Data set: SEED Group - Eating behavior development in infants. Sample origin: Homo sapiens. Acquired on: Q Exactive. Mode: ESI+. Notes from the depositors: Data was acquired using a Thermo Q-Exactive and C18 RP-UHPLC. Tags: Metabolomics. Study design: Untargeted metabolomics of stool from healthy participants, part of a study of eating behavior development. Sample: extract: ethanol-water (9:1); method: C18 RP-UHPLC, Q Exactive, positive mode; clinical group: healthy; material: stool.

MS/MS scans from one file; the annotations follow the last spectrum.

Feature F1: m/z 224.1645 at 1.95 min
strong (>30%): 150.0914 [C9H12NO+ loss of C4H10O]
medium (5-30%): 56.9653 110.0601 [C6H8NO+ loss of C7H14O] 168.1020 [C9H14NO2+ loss of C4H8] 224.1641 [C13H22NO2+ (precursor)]
weak (<5%): 55.0547 57.0703 [C4H9+ loss of C9H13NO2] 84.9599 101.0597 105.0699 124.0758 125.1074 133.0649 151.0952 155.9748 201.0090
Feature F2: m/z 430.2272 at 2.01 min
strong (>30%): 155.0703 [C8H11O3+]
medium (5-30%): 70.0653 71.0493 [C4H7O+] 75.0443 [C3H7O2+] 81.0336 [C5H5O+] 87.0441 [C4H7O2+] 89.0598 [C4H9O2+] 95.0491 [C6H7O+] 97.0286 [C5H5O2+] 99.0441 [C5H7O2+] 109.0283 [C6H5O2+] 109.1016 [C8H13+] 111.0441 [C6H7O2+] 113.0597 [C6H9O2+] 125.0594 [C7H9O2+] 127.0751 [C7H11O2+] 141.0546 [C7H9O3+] 159.0654 [C7H11O4+] 173.0809 [C8H13O4+] 205.1082 [C9H17O5+] 223.0623 241.0719 385.0242 403.0347
weak (<5%): 72.0812 85.0285 [C4H5O2+] 86.0965 97.0650 101.0599 [C5H9O2+] 112.0871 127.0392 156.0740 158.0816 [C7H12NO3+]
Feature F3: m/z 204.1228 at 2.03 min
strong (>30%): 126.0913 [C7H12NO+ loss of C2H6O3] 154.0862 [C8H12NO2+ loss of CH6O2]
medium (5-30%): 55.0547 [C4H7+ loss of C5H11NO4] 56.9653 83.0856 [C6H11+ loss of C3H7NO4] 84.0445 [C4H6NO+ loss of C5H12O3] 84.9598 98.0964 [C6H12N+ loss of C3H6O4] 109.0648 [C7H9O+ loss of C2H9NO3] 126.0550 [C6H8NO2+ loss of C3H10O2] 144.0809 144.1383 160.0040 172.0968 [C8H14NO3+ loss of CH4O] 186.1124 [C9H16NO3+ loss of H2O] 187.0853 200.0593
weak (<5%): 60.0448 69.0701 70.0653 81.0700 83.0492 84.0807 95.0491 [C6H7O+ loss of C3H11NO3] 99.0441 [C5H7O2+ loss of C4H11NO2] 125.0596 127.0948 143.0706 146.0596 151.0513 155.0704 158.1176 [C8H16NO2+ loss of CH2O2] 159.0917 168.1383 169.0087 169.0858
Feature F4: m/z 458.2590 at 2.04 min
strong (>30%): 68.0498 [C4H6N+] 86.0601 [C4H8NO+] 87.0441 [C4H7O2+] 89.0597 [C4H9O2+] 114.0550 [C5H8NO2+] 132.0655 [C5H10NO3+] 458.2614 [C19H40NO11+ (precursor)]
medium (5-30%): 70.0655 [C4H8N+] 86.0966 [C5H12N+] 101.0600 [C5H9O2+] 111.0441 [C6H7O2+] 118.0865 [C5H12NO2+] 133.0860 [C6H13O3+] 155.0699 [C8H11O3+] 182.0635 439.1743 440.2498 [C19H38NO10+ loss of H2O]
weak (<5%): 69.0339 [C4H5O+] 71.0493 [C4H7O+] 81.0337 [C5H5O+] 97.0286 [C5H5O2+] 99.0443 [C5H7O2+] 102.0549 [C4H8NO2+] 113.0597 [C6H9O2+] 130.0865 [C6H12NO2+] 131.0708 [C6H11O3+] 138.0560 140.0705 [C7H10NO2+] 173.0809 [C8H13O4+] 205.1106 218.0975 [C16H12N+] 230.0697 331.1734 [C16H27O7+ loss of C3H13NO4] 393.2104 [C18H33O9+ loss of CH7NO2] 394.2417 [C18H36NO8+ loss of CH2O2 + H2O] 412.2597
Feature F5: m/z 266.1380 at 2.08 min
strong (>30%): 72.0810 [C4H10N+ loss of C10H10O4] 152.0706 [C8H10NO2+ loss of C6H10O2] 243.0540 266.1383 [C14H20NO4+ (precursor)]
medium (5-30%): 55.0547 [C4H7+] 56.9653 69.0702 [C5H9+ loss of C9H11NO4] 73.0844 89.0598 100.0757 [C5H10NO+ loss of C9H10O3] 107.0490 [C7H7O+ loss of C7H13NO3] 116.0705 [C5H10NO2+ loss of C9H10O2] 120.0808 [C8H10N+ loss of C6H10O4] 121.0841 122.0712 154.0478 166.0864 [C9H12NO2+ loss of C5H8O2] 210.0764 [C10H12NO4+ loss of C4H8] 220.1329 [C13H18NO2+ loss of CH2O2] 225.0435 261.0649
weak (<5%): 70.0654 [C4H8N+ loss of C10H12O4] 73.0108 73.0287 73.0649 84.9597 86.0963 87.0440 101.0421 101.0597 109.1013 117.0546 117.0742 177.0539 217.0745 248.1275
Feature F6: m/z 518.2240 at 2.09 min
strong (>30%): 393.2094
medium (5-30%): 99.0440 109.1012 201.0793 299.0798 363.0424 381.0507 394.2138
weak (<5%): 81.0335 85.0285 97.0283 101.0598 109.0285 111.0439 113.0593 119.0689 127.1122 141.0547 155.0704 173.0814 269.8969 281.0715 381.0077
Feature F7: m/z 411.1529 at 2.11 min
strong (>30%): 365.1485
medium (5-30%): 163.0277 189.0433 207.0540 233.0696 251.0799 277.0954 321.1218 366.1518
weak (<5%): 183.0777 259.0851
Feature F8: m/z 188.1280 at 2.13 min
strong (>30%): 110.0964 [C7H12N+ loss of C2H6O3] 138.0914 [C8H12NO+ loss of CH6O2] 156.1020 [C8H14NO2+ loss of CH4O] 170.1176 [C9H16NO2+ loss of H2O]
medium (5-30%): 95.0855 [C7H11+ loss of C2H7NO3] 110.0601 [C6H8NO+ loss of C3H10O2] 140.1069 [C8H14NO+ loss of CH4O2]
weak (<5%): 55.0547 56.9652 69.0702 [C5H9+ loss of C4H9NO3] 81.0700 82.0653 [C5H8N+ loss of C4H10O3] 83.0856 93.0699 96.0444 [C5H6NO+ loss of C4H12O2] 96.0807 [C6H10N+ loss of C3H8O3] 97.0648 109.0648 [C7H9O+ loss of C2H9NO2] 111.0803 123.0804 126.0913 139.0948 141.0910 169.0859 171.1212
Feature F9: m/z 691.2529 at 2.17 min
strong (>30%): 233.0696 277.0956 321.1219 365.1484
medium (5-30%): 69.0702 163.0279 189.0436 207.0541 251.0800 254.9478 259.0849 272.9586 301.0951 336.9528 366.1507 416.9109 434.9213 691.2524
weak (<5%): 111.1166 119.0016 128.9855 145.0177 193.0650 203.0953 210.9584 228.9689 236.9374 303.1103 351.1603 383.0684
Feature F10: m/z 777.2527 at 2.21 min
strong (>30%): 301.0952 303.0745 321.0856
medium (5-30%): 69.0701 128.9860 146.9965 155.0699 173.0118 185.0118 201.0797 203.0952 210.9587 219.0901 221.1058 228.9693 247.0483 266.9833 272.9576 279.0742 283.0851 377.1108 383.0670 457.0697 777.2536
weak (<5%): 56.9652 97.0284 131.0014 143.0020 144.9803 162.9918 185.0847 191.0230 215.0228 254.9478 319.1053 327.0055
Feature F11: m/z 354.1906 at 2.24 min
strong (>30%): 121.0648 [C8H9O+]
medium (5-30%): 103.0389 [C4H7O3+] 138.0913 [C8H12NO+] 164.0705 [C9H10NO2+ loss of C9H18O4] 248.1281 [C14H18NO3+ loss of C4H10O3] 262.1436 [C15H20NO3+ loss of C3H8O3] 318.1697 [C18H24NO4+ loss of 2 H2O] 336.1803 [C18H26NO5+ loss of H2O]
weak (<5%): 57.0340 79.0544 81.0336 81.0700 87.0441 93.0700 95.0492 [C6H7O+] 97.0649 99.0441 [C5H7O2+] 109.0648 122.0681 135.0804 [C9H11O+] 137.0598 [C8H9O2+] 137.0960 163.0754 181.0859 220.1333 [C13H18NO2+ loss of C5H10O4] 232.1331 278.1382 292.1532 300.1586 [C18H22NO3+ loss of 3 H2O] 354.1946 [C18H28NO6+ (precursor)]
Feature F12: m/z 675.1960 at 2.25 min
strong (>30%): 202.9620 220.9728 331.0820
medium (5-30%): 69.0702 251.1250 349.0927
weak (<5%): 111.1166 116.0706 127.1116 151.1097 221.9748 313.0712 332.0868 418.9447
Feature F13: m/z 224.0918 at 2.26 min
strong (>30%): 122.0600 [C7H8NO+ loss of C4H6O3] 150.0914 [C9H12NO+ loss of C2H2O3] 164.0706 [C9H10NO2+ loss of C2H4O2] 182.0811 [C9H12NO3+ loss of C2H2O]
medium (5-30%): 101.0597 [C5H9O2+ loss of C6H5NO2] 110.0601 [C6H8NO+ loss of C5H6O3] 124.0392 [C6H6NO2+ loss of C5H8O2] 177.0432 206.0811 [C11H12NO3+ loss of H2O] 224.0931 [C11H14NO4+ (precursor)]
weak (<5%): 55.0547 83.0491 109.0761 124.0756 125.0710 165.0742 168.1018 [C9H14NO2+ loss of C2O2] 183.0846 188.0708 195.0527
Feature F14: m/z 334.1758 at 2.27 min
strong (>30%): 199.0951 [C8H13N3O3+•] 334.1760 [C17H24N3O4+ (precursor)]
medium (5-30%): 114.0662 [C4H8N3O+] 181.0845 [C8H11N3O2+•] 200.1028 [C8H14N3O3+ loss of C9H10O] 248.1394 [C13H18N3O2+ loss of C4H6O2]
weak (<5%): 69.0702 84.0445 86.0964 87.0441 [C4H7O2+] 91.0543 105.0698 [C8H9+] 112.0508 112.0629 113.0583 117.0699 137.0949 139.0502 146.0925 [C5H12N3O2+ loss of C12H12O2] 160.1121 [C11H14N+ loss of C6H10N2O4] 161.0962 [C11H13O+ loss of C6H11N3O3] 178.1224 180.0768 182.0925 [C8H12N3O2+ loss of C9H12O2] 198.0874 [C8H12N3O3+ loss of C9H12O] 201.1065 316.1651 [C17H22N3O3+ loss of H2O]
Feature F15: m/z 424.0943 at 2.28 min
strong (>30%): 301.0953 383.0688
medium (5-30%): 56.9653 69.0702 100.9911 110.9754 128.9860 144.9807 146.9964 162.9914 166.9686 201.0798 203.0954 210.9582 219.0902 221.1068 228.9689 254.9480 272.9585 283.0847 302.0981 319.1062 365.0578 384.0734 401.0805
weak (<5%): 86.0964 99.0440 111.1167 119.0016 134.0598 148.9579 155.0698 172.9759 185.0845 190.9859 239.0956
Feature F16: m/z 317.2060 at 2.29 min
strong (>30%): 84.0809 [C5H10N+] 129.1022 [C6H13N2O+ loss of C9H16O4] 317.2072 [C15H29N2O5+ (precursor)]
medium (5-30%): 69.0702 [C5H9+] 125.0960 [C8H13O+ loss of C7H16N2O4] 130.0862 [C6H12NO2+ loss of C9H17NO3] 147.1128 [C6H15N2O2+ loss of C9H14O3] 150.0548 [C8H8NO2+ loss of C7H21NO3] 254.1748 [C14H24NO3+ loss of CH5NO2] 281.1854 [C15H25N2O3+ loss of 2 H2O] 299.1024
weak (<5%): 55.0547 70.0655 85.0841 88.0393 97.1012 [C7H13+] 101.1075 102.0914 [C5H12NO+] 112.0757 144.1018 170.1175 236.1646 253.1909 [C14H25N2O2+ loss of CH2O2 + H2O]
Feature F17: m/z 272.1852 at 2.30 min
strong (>30%): 58.0656 [C3H8N+] 272.1857 [C14H26NO4+ (precursor)]
medium (5-30%): 81.0700 [C6H9+ loss of C8H17NO4] 84.0808 [C5H10N+ loss of C9H16O4] 86.0965 115.0389 [C5H7O3+ loss of C9H19NO] 123.1168 [C9H15+ loss of C5H11NO4] 140.1433 [C9H18N+ loss of C5H8O4] 160.0427 172.1332
weak (<5%): 95.0855 [C7H11+ loss of C7H15NO4] 115.0752 [C6H11O2+ loss of C8H15NO2] 267.0363
Feature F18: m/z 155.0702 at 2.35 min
strong (>30%): 95.0491 [C6H7O+ loss of C2H4O2]
medium (5-30%): 56.9652 67.0546 [C5H7+ loss of C3H4O3] 69.0702 [C5H9+ loss of C3H2O3] 71.0494 [C4H7O+ loss of C4H4O2] 72.9374 95.0854 97.0648 [C6H9O+ loss of C2H2O2] 113.9637 125.0597 [C7H9O2+ loss of CH2O] 127.0753 [C7H11O2+ loss of CO] 131.9742 155.0703 [C8H11O3+ (precursor)]
weak (<5%): 55.0547 65.0389 79.0544 81.0336 [C5H5O+ loss of C3H6O2] 81.0701 84.9598 90.9476 96.0523 96.0571 108.0808 109.0647 109.1011 110.0602 111.0443 112.0525 116.0365 123.0450 126.0912 133.0171 133.0520 138.0914

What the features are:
F1 (224.1645): Ion C13H22NO2+, likely [M+H]+ of C13H21NO2; structure open.
F2 (430.2272): Ion C17H36NO11+, likely [M+NH4]+ of C17H32O11; structure open.
F3 (204.1228): Composition C9H18NO4+; not identified further.
F4 (458.2590): Tentative composition C19H40NO11+. Class: Carboxylic acids and derivatives.
F5 (266.1380): Composition C14H20NO4+; not identified further.
F6 (518.2240): Unknown.
F7 (411.1529): Unassigned.
F8 (188.1280): Ion C9H18NO3+, likely [M+H]+ of C9H17NO3; structure open.
F9 (691.2529): No annotation.
F10 (777.2527): Unassigned.
F11 (354.1906): Composition C18H28NO6+; not identified further.
F12 (675.1960): Not annotated.
F13 (224.0918): Ion C11H14NO4+, likely [M+H]+ of C11H13NO4; structure open.
F14 (334.1758): Tentative composition C17H24N3O4+.
F15 (424.0943): No annotation.
F16 (317.2060): Ion C15H29N2O5+, likely [M+H]+ of C15H28N2O5; structure open. Class: Carboxylic acids and derivatives.
Candidates for C15H28N2O5 [M+H]+, with the chance of each: 9-[[(1S)-5-amino-1-carboxypentyl]amino]-9-oxononanoic acid, NCCCCC(NC(=O)CCCCCCCC(=O)O)C(=O)O (in silico), p=0.17; 9-[[(5S)-5-amino-5-carboxypentyl]amino]-9-oxononanoic acid, NC(CCCCNC(=O)CCCCCCCC(=O)O)C(=O)O, p=0.11; other, p=0.72
F17 (272.1852): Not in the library, but it fragments like 2,2,6,6-Tetramethyl-4-piperidinyl methacrylate (C=C(C)C(=O)OC1CC(C)(C)NC(C)(C)C1) offset by +46.0055 = +CH2O2. 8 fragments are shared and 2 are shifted. So [M+H]+ of C14H25NO4. The scaffold is a hypothesis.
F18 (155.0702): Composition C8H11O3+; not identified further.
